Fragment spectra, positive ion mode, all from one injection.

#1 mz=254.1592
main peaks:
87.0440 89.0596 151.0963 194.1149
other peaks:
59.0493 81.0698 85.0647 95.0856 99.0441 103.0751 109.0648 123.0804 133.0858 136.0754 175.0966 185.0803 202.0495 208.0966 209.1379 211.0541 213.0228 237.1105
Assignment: C10H24NO6+; most likely C10H20O6 as [M+NH4]+. No structure assigned. Confidence 0.94. Retention 1.3 min.
Assigned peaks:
  209.1379 = C9H21O5+ (CH3NO lost)
  175.0966 = C8H15O4+ (C2H9NO2 lost)
  151.0963 = C6H15O4+
  133.0858 = C6H13O3+
  123.0804 = C8H11O+
  109.0648 = C7H9O+
  103.0751 = C5H11O2+
  99.0441 = C5H7O2+
  95.0856 = C7H11+
  89.0596 = C4H9O2+
  87.0440 = C4H7O2+
  85.0647 = C5H9O+
  81.0698 = C6H9+
  59.0493 = C3H7O+

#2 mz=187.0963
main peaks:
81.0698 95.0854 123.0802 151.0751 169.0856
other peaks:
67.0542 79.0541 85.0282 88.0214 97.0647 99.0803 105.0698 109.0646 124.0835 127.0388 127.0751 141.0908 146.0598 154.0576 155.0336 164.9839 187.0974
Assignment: Composition C9H15O4+; not identified further. Confidence 1.00. Retention 1.2 min.
Assigned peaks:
  187.0974 = C9H15O4+ (precursor)
  169.0856 = C9H13O3+ (H2O lost)
  151.0751 = C9H11O2+ (2 H2O lost)
  141.0908 = C8H13O2+ (CH2O2 lost)
  127.0751 = C7H11O2+ (C2H4O2 lost)
  127.0388 = C6H7O3+ (C3H8O lost)
  123.0802 = C8H11O+ (CH2O2 + H2O lost)
  109.0646 = C7H9O+ (C2H6O3 lost)
  105.0698 = C8H9+ (CH6O4 lost)
  99.0803 = C6H11O+ (C3H4O3 lost)
  97.0647 = C6H9O+ (C3H6O3 lost)
  95.0854 = C7H11+ (C2H4O4 lost)
  85.0282 = C4H5O2+
  81.0698 = C6H9+
  79.0541 = C6H7+
  67.0542 = C5H7+

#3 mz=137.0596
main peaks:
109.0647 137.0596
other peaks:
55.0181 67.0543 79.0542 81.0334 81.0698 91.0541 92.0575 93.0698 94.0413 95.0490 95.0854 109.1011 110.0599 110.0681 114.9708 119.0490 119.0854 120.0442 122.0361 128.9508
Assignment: C8H9O2+; most likely C8H8O2 as [M+H]+. No structure assigned. Confidence 0.80. Retention 0.9 min.
Possible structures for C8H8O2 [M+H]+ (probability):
  4-ethylcyclohexa-3,5-diene-1,2-dione, CCC1=CC(=O)C(=O)C=C1, p=5%
  3-ethylcyclohexa-3,5-diene-1,2-dione, CCC1=CC=CC(=O)C1=O, p=5%
  2,6-Dimethylbenzoquinone, CC1=CC(=O)C=C(C)C1=O, p=4%
  something else, p=86%
Assigned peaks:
  137.0596 = C8H9O2+ (precursor)
  122.0361 = C7H6O2+•
  119.0490 = C8H7O+ (H2O lost)
  109.0647 = C7H9O+ (CO lost)
  95.0490 = C6H7O+ (C2H2O lost)
  93.0698 = C7H9+ (CO2 lost)
  91.0541 = C7H7+ (CH2O2 lost)
  81.0698 = C6H9+ (C2O2 lost)
  81.0334 = C5H5O+ (C3H4O lost)
  79.0542 = C6H7+ (C2H2O2 lost)
  67.0543 = C5H7+ (C3H2O2 lost)
  55.0181 = C3H3O+ (C5H6O lost)

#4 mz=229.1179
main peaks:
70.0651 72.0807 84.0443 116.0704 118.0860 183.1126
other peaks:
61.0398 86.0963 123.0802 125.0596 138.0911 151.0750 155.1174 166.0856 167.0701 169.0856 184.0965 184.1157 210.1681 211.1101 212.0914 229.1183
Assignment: Composition C10H17N2O4+; not identified further. Confidence 1.00. Retention 0.8 min.
Assigned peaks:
  229.1183 = C10H17N2O4+ (precursor)
  212.0914 = C10H14NO4+ (NH3 lost)
  184.0965 = C9H14NO3+ (CH3NO lost)
  183.1126 = C9H15N2O2+ (CH2O2 lost)
  169.0856 = C9H13O3+ (CH4N2O lost)
  167.0701 = C9H11O3+ (CH6N2O lost)
  166.0856 = C9H12NO2+ (CH5NO2 lost)
  155.1174 = C8H15N2O+ (C2H2O3 lost)
  151.0750 = C9H11O2+ (CH6N2O2 lost)
  138.0911 = C8H12NO+ (C2H5NO3 lost)
  123.0802 = C8H11O+
  118.0860 = C5H12NO2+
  116.0704 = C5H10NO2+
  86.0963 = C5H12N+
  84.0443 = C4H6NO+
  72.0807 = C4H10N+
  70.0651 = C4H8N+

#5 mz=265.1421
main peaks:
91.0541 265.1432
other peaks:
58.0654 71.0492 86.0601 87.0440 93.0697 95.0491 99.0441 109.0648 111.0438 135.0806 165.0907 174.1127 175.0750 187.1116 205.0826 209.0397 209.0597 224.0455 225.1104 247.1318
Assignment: C15H21O4+; most likely C15H20O4 as [M+H]+. No structure assigned. Confidence 0.91. Retention 0.9 min.
Assigned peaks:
  265.1432 = C15H21O4+ (precursor)
  247.1318 = C15H19O3+ (H2O lost)
  187.1116 = C13H15O+ (C2H6O3 lost)
  175.0750 = C11H11O2+ (C4H10O2 lost)
  165.0907 = C10H13O2+
  135.0806 = C9H11O+
  111.0438 = C6H7O2+
  109.0648 = C7H9O+
  99.0441 = C5H7O2+
  95.0491 = C6H7O+
  93.0697 = C7H9+
  91.0541 = C7H7+
  87.0440 = C4H7O2+
  71.0492 = C4H7O+

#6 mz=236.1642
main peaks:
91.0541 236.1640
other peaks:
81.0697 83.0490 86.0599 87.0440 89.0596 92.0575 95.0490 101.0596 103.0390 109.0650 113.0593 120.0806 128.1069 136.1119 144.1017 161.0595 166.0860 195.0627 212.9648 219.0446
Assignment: Composition C14H22NO2+; not identified further. Confidence 0.99. Retention 0.8 min.
Possible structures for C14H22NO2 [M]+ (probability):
  C[N+](C)(CCCCC(=O)O)Cc1ccccc1 (in silico), p=17%
  something else, p=83%
Assigned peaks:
  236.1640 = C14H22NO2+ (precursor)
  166.0860 = C9H12NO2+ (C5H10 lost)
  144.1017 = C7H14NO2+ (C7H8 lost)
  136.1119 = C9H14N+
  120.0806 = C8H10N+
  101.0596 = C5H9O2+
  91.0541 = C7H7+
  87.0440 = C4H7O2+
  86.0599 = C4H8NO+
  83.0490 = C5H7O+

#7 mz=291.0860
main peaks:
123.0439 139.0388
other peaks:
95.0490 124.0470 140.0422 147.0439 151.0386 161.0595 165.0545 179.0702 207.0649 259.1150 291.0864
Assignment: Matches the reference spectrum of epicatechin. Formula C15H14O6, ion [M+H]+, structure Oc1cc(O)c2c(c1)OC(c1ccc(O)c(O)c1)C(O)C2. Could also be 3`,4,4`,5,7-Pentahydroxyflavan (Oc1cc(O)c2c(c1)OC(c1ccc(O)c(O)c1)CC2O). Class: Phenylpropanoids and polyketides > Flavonoids. Retention 1.0 min.
Assigned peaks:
  291.0864 = C15H15O6+ (precursor)
  207.0649 = C11H11O4+ (C4H4O2 lost)
  179.0702 = C10H11O3+
  165.0545 = C9H9O3+
  161.0595 = C10H9O2+
  151.0386 = C8H7O3+
  147.0439 = C9H7O2+
  139.0388 = C7H7O3+
  123.0439 = C7H7O2+
  95.0490 = C6H7O+

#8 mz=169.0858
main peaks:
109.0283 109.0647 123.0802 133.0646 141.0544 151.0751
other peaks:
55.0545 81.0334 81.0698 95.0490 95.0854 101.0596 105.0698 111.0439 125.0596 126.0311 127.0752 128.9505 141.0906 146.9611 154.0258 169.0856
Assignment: Composition C9H13O3+; not identified further. Confidence 1.00. Retention 1.1 min.
Assigned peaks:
  169.0856 = C9H13O3+ (precursor)
  151.0751 = C9H11O2+ (H2O lost)
  141.0906 = C8H13O2+ (CO lost)
  141.0544 = C7H9O3+ (C2H4 lost)
  133.0646 = C9H9O+ (2 H2O lost)
  127.0752 = C7H11O2+ (C2H2O lost)
  126.0311 = C6H6O3+•
  125.0596 = C7H9O2+ (C2H4O lost)
  123.0802 = C8H11O+ (CH2O2 lost)
  111.0439 = C6H7O2+ (C3H6O lost)
  109.0647 = C7H9O+ (C2H4O2 lost)
  109.0283 = C6H5O2+ (C3H8O lost)
  105.0698 = C8H9+ (CH2O2 + H2O lost)
  101.0596 = C5H9O2+ (C4H4O lost)
  95.0854 = C7H11+ (C2H2O3 lost)
  95.0490 = C6H7O+ (C3H6O2 lost)
  81.0698 = C6H9+ (C3H4O3 lost)
  81.0334 = C5H5O+ (C4H8O2 lost)
  55.0545 = C4H7+

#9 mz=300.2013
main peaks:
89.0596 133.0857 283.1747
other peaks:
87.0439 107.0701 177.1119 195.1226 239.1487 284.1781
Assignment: [M+NH4]+ of C12H26O7: Hexaethylene glycol, OCCOCCOCCOCCOCCOCCO. Confidence 0.94. Retention 1.2 min.
Possible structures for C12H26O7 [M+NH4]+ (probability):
  Hexaethylene glycol, OCCOCCOCCOCCOCCOCCO, p=94%
  something else, p=6%
Assigned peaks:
  283.1747 = C12H27O7+ (NH3 lost)
  133.0857 = C6H13O3+ (piece *CCOCCOCCO)
  89.0596 = C4H9O2+ (piece *CCOCCO)

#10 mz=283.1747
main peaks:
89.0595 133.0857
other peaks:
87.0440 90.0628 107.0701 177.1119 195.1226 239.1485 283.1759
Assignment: C12H26O7, seen as [M+H]+. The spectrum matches Hexaethylene glycol, OCCOCCOCCOCCOCCOCCO (MSI level 2). Compound class: Organic oxygen compounds > Organooxygen compounds. May be an in-source fragment of scan 9. Retention 1.2 min.
Assigned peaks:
  283.1759 = C12H27O7+ (precursor)
  239.1485 = C10H23O6+ (C2H4O lost)
  195.1226 = C8H19O5+ (piece *OCCOCCOCCOCCO)
  177.1119 = C8H17O4+ (piece *CCOCCOCCOCCO)
  133.0857 = C6H13O3+ (piece *CCOCCOCCO)
  89.0595 = C4H9O2+ (piece *CCOCCO)
  87.0440 = C4H7O2+

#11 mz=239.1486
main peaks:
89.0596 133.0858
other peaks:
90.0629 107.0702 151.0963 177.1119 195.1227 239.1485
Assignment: Composition C10H23O6+; not identified further. Likely class: Organooxygen compounds. Confidence 1.00. Retention 0.8 min.
Assigned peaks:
  239.1485 = C10H23O6+ (precursor)
  177.1119 = C8H17O4+ (C2H6O2 lost)
  133.0858 = C6H13O3+
  89.0596 = C4H9O2+

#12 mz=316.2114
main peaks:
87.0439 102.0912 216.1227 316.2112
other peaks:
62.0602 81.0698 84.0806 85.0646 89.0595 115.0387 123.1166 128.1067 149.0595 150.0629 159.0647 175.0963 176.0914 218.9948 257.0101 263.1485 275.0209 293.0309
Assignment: C16H30NO5+; most likely C16H29NO5 as [M+H]+. No structure assigned. Confidence 0.96. Retention 0.9 min.
Possible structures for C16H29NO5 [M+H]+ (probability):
  COC(=O)CCC(=O)OCCN1C(C)(C)CC(O)CC1(C)C, p=49%
  C=C(CC(=O)OC)OOCCN1C(C)(C)CC(O)CC1(C)C, p=6%
  COC(=O)CCC(=O)OCCN1C(C)(C)CCC(O)C1(C)C, p=3%
  something else, p=42%
Assigned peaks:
  316.2112 = C16H30NO5+ (precursor)
  216.1227 = C10H18NO4+
  176.0914 = C7H14NO4+
  175.0963 = C8H15O4+
  159.0647 = C7H11O4+
  149.0595 = C9H9O2+
  123.1166 = C9H15+
  115.0387 = C5H7O3+
  102.0912 = C5H12NO+
  89.0595 = C4H9O2+
  87.0439 = C4H7O2+
  85.0646 = C5H9O+
  84.0806 = C5H10N+
  81.0698 = C6H9+
  62.0602 = C2H8NO+

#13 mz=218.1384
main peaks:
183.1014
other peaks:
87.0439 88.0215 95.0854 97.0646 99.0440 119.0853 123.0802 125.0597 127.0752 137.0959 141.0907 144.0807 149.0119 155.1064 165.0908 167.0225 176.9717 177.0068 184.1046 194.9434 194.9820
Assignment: Composition C10H20NO4+; not identified further. Confidence 1.00. Retention 1.1 min.
Assigned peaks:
  183.1014 = C10H15O3+ (H2O + NH3 lost)
  165.0908 = C10H13O2+ (2 H2O + NH3 lost)
  155.1064 = C9H15O2+ (CH5NO2 lost)
  141.0907 = C8H13O2+ (C2H7NO2 lost)
  137.0959 = C9H13O+ (CH7NO3 lost)
  127.0752 = C7H11O2+ (C3H9NO2 lost)
  123.0802 = C8H11O+ (C2H9NO3 lost)
  99.0440 = C5H7O2+
  87.0439 = C4H7O2+

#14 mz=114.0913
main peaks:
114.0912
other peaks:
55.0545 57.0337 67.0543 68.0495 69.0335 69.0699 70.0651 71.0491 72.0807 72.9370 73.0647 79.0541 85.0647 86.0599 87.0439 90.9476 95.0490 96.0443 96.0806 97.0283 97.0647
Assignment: Composition C6H12NO+; not identified further. Confidence 1.00. Retention 1.1 min.
Assigned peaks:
  114.0912 = C6H12NO+ (precursor)
  97.0647 = C6H9O+ (NH3 lost)
  96.0806 = C6H10N+ (H2O lost)
  86.0599 = C4H8NO+ (C2H4 lost)
  85.0647 = C5H9O+ (CH3N lost)
  79.0541 = C6H7+ (H2O + NH3 lost)
  73.0647 = C4H9O+ (C2H3N lost)
  72.0807 = C4H10N+ (C2H2O lost)
  71.0491 = C4H7O+ (C2H5N lost)
  70.0651 = C4H8N+ (C2H4O lost)
  69.0699 = C5H9+ (CH3NO lost)
  69.0335 = C4H5O+ (C2H7N lost)
  68.0495 = C4H6N+ (C2H6O lost)
  67.0543 = C5H7+ (CH5NO lost)
  57.0337 = C3H5O+ (C3H7N lost)
  55.0545 = C4H7+ (C2H5NO lost)

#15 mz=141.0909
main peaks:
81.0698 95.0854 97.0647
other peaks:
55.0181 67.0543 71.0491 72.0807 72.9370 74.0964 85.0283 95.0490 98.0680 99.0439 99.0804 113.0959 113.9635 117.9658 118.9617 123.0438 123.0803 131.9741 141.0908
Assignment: Composition C8H13O2+; not identified further. May be an in-source fragment. Confidence 1.00. Retention 1.1 min.
Assigned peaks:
  141.0908 = C8H13O2+ (precursor)
  123.0803 = C8H11O+ (H2O lost)
  113.0959 = C7H13O+ (CO lost)
  99.0804 = C6H11O+ (C2H2O lost)
  97.0647 = C6H9O+ (C2H4O lost)
  95.0854 = C7H11+ (CH2O2 lost)
  95.0490 = C6H7O+ (C2H6O lost)
  85.0283 = C4H5O2+ (C4H8 lost)
  81.0698 = C6H9+ (C2H4O2 lost)
  71.0491 = C4H7O+ (C4H6O lost)
  67.0543 = C5H7+ (C3H6O2 lost)
  55.0181 = C3H3O+ (C5H10O lost)

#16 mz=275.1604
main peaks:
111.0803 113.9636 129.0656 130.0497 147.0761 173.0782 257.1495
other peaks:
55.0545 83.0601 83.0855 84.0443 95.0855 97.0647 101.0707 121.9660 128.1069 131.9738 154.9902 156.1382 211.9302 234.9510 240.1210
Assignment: C12H23N2O5+; most likely C12H22N2O5 as [M+H]+. No structure assigned. Confidence 0.96. Retention 1.3 min.
Possible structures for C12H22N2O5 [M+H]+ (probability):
  N(2)-(3-hydroxy-3-methylhexanoyl)-glutamine, CCCC(C)(O)CC(=O)NC(CCC(N)=O)C(=O)O, p=10%
  5-amino-2-(3-hydroxyheptanoylamino)-5-oxopentanoic acid, CCCCC(O)CC(=O)NC(CCC(N)=O)C(=O)O (in silico), p=3%
  something else, p=87%
Assigned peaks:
  257.1495 = C12H21N2O4+ (H2O lost)
  156.1382 = C9H18NO+
  147.0761 = C5H11N2O3+
  130.0497 = C5H8NO3+
  129.0656 = C5H9N2O2+
  128.1069 = C7H14NO+
  111.0803 = C7H11O+
  101.0707 = C4H9N2O+
  97.0647 = C6H9O+
  95.0855 = C7H11+
  84.0443 = C4H6NO+
  83.0855 = C6H11+
  83.0601 = C4H7N2+
  55.0545 = C4H7+

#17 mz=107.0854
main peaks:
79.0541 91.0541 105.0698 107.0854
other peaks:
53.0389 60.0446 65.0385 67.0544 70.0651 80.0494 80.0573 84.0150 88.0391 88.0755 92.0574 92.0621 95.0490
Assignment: Composition C8H11+; not identified further. May be an in-source fragment. Confidence 1.00. Retention 0.8 min.
Assigned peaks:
  107.0854 = C8H11+ (precursor)
  91.0541 = C7H7+ (CH4 lost)
  79.0541 = C6H7+ (C2H4 lost)
  67.0544 = C5H7+ (C3H4 lost)
  65.0385 = C5H5+ (C3H6 lost)
  53.0389 = C4H5+ (C4H6 lost)

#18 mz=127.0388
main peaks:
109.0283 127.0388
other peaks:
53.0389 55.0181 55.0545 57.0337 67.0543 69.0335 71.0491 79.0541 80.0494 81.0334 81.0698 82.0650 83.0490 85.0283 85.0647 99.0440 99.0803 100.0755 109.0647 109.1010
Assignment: Composition C6H7O3+; not identified further. Confidence 1.00. Retention 1.2 min.
Assigned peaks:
  127.0388 = C6H7O3+ (precursor)
  109.0283 = C6H5O2+ (H2O lost)
  99.0440 = C5H7O2+ (CO lost)
  85.0283 = C4H5O2+ (C2H2O lost)
  83.0490 = C5H7O+ (CO2 lost)
  81.0334 = C5H5O+ (CH2O2 lost)
  71.0491 = C4H7O+ (C2O2 lost)
  69.0335 = C4H5O+ (C2H2O2 lost)
  57.0337 = C3H5O+ (C3H2O2 lost)
  55.0545 = C4H7+ (C2O3 lost)
  55.0181 = C3H3O+ (C3H4O2 lost)
  53.0389 = C4H5+ (C2H2O3 lost)

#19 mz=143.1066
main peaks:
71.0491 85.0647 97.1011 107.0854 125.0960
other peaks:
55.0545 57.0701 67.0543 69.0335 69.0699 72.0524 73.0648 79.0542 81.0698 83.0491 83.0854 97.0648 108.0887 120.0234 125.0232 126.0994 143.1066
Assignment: Composition C8H15O2+; not identified further. Confidence 1.00. Retention 0.8 min.
Assigned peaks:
  143.1066 = C8H15O2+ (precursor)
  125.0960 = C8H13O+ (H2O lost)
  107.0854 = C8H11+ (2 H2O lost)
  97.1011 = C7H13+ (CH2O2 lost)
  85.0647 = C5H9O+ (C3H6O lost)
  83.0854 = C6H11+ (C2H4O2 lost)
  83.0491 = C5H7O+ (C3H8O lost)
  81.0698 = C6H9+ (C2H6O2 lost)
  73.0648 = C4H9O+ (C4H6O lost)
  71.0491 = C4H7O+ (C4H8O lost)
  69.0335 = C4H5O+ (C4H10O lost)
  57.0701 = C4H9+ (C4H6O2 lost)
  55.0545 = C4H7+ (C4H8O2 lost)

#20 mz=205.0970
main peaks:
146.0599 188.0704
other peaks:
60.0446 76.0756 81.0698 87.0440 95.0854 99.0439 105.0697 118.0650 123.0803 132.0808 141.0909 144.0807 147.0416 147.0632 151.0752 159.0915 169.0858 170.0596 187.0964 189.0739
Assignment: Tentative: Tryptophan (C11H12N2O2, [M+H]+), c1[nH]c2ccccc2c1CC(N)C(=O)O, or a close isomer. The spectrum does not separate it from O=C(O)CNCc1c[nH]c2ccccc12. Retention 1.1 min.
Assigned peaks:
  188.0704 = C11H10NO2+ (NH3 lost)
  170.0596 = C11H8NO+ (H2O + NH3 lost)
  159.0915 = C10H11N2+ (CH2O2 lost)
  146.0599 = C9H8NO+ (C2H5NO lost)
  144.0807 = C10H10N+ (CH3NO2 lost)
  132.0808 = C9H10N+ (C2H3NO2 lost)
  118.0650 = C8H8N+ (C3H5NO2 lost)

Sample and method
Source given for the study: built environment
MS platform: Q Exactive
Preparation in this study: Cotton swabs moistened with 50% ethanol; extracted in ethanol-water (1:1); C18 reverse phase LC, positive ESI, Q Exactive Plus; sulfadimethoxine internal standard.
Surface location: building_door_handle
Extract: 50% ethanol
Method: C18 positive ESI Q Exactive Plus
Material: metal surface swab
Setting: teaching building
Study: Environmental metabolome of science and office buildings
Tags: built environment
